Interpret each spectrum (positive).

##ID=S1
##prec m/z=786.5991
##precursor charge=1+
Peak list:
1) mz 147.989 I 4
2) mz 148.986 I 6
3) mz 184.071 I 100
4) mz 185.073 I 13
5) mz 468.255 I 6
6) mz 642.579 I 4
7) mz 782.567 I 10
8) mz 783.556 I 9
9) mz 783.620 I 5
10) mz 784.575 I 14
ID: Level 3: PC 36:2 | C44H84NO8P | [M+H]+. RT = 11.8 min

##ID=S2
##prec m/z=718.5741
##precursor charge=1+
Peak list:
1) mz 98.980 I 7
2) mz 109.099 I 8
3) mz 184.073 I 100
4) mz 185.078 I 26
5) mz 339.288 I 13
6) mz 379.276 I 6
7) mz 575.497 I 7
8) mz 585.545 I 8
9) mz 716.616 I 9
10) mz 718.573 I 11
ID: Level 3: PC O-32:1 | C40H80NO7P | [M+H]+. Only the total of carbons and double bonds is known. RT = 11.9 min

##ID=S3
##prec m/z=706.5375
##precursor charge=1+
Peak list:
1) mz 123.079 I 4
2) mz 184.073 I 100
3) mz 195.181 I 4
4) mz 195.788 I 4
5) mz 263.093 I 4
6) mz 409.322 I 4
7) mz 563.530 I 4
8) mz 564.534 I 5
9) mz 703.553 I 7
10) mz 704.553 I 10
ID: [M+H]+ of PC 30:0, C38H76NO8P (rule-based lipid annotation). RT = 12.4 min

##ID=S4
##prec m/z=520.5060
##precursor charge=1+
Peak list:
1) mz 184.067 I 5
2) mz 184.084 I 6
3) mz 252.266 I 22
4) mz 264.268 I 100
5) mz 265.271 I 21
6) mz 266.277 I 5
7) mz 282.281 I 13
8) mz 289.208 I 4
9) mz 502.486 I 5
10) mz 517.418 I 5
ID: Fragments: 264.268 C18H34N+, 252.266 C17H34N+. Cer 18:1;O2/16:0, C34H67NO3, [M+H-H2O]+; ceramide by its class-specific fragments. RT = 12.6 min

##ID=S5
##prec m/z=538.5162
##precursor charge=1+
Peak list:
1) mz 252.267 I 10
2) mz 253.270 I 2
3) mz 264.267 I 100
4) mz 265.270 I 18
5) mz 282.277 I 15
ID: Fragments: 282.277 C18H36NO+, 264.267 C18H34N+, 252.267 C17H34N+. Head-group and chain ions give ceramide: Cer 18:1;O2/16:0, C34H67NO3, [M+H]+. RT = 12.6 min

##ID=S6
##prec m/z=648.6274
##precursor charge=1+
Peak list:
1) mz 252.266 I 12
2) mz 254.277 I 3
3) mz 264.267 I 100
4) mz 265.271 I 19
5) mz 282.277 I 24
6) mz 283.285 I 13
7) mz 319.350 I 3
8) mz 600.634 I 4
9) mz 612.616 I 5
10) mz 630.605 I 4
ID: ceramide; Cer 18:1;O2/24:1; C42H81NO3; [M+H]+. RT = 12.7 min

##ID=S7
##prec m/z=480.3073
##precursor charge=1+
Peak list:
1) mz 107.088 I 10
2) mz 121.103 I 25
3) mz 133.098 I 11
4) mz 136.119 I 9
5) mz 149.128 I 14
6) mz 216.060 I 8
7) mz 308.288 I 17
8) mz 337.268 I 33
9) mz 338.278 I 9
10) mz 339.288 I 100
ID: [M+H]+ of LPE 18:1, C23H46NO7P (rule-based lipid annotation). RT = 13.1 min

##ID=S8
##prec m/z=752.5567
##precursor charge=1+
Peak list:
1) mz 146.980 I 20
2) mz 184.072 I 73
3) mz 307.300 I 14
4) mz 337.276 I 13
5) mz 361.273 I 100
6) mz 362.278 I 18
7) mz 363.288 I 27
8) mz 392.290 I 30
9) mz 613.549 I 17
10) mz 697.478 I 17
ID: The ion is C41H80NNaO7P+. Another ion of the same compound would help confirm this. RT = 13.2 min

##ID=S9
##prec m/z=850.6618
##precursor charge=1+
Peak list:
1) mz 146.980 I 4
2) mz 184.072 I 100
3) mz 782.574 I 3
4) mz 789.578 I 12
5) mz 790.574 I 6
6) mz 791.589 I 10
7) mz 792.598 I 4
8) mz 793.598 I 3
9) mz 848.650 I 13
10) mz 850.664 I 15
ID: Likely formula C50H92NO7P ([M+H]+, ion C50H93NO7P+). Class: Glycerophospholipids. RT = 13.2 min

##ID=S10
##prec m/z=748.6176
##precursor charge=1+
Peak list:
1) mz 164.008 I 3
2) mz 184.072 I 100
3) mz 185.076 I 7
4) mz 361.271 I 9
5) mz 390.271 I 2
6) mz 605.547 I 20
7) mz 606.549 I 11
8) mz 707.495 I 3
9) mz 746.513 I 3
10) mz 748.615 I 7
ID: [M+H]+ of PC O-34:0, C42H86NO7P (rule-based lipid annotation). Sum composition; the individual chains are not resolved. RT = 13.3 min

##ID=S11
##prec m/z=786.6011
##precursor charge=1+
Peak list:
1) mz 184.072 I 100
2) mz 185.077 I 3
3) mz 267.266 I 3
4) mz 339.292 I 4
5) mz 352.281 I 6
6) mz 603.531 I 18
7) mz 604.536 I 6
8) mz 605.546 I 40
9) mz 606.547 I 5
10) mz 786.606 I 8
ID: phosphatidylcholine; PC 36:2; C44H84NO8P; [M+H]+. RT = 13.4 min

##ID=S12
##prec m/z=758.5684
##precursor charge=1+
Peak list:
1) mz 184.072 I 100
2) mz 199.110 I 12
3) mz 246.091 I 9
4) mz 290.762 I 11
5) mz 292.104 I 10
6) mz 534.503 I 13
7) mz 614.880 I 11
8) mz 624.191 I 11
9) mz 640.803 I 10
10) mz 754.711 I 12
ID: Fragments are those of a phosphatidylcholine. Mass fits PC 34:2, C42H80NO8P, as [M+H]+. RT = 13.6 min

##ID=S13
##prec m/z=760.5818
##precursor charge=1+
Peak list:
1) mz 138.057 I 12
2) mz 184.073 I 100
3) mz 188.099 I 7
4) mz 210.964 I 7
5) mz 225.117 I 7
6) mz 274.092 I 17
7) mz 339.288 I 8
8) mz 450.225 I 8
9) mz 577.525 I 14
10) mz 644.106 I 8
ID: Fragments: 577.525 C34H74O4P+, 450.225 C20H37NO8P+, 339.288 C21H39O3+. Fragments are those of a phosphatidylcholine. Mass fits PC 34:1, C42H82NO8P, as [M+H]+. RT = 13.6 min

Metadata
Source: Homo sapiens
Acquired on: maXis
Study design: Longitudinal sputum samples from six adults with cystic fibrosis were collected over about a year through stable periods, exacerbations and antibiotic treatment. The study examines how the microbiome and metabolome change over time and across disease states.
Clinical group: cystic fibrosis
Extract: ethyl acetate and methanol
Material: sputum
Method: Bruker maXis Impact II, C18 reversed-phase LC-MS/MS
Project: Longitudinal CF Sputum Samples
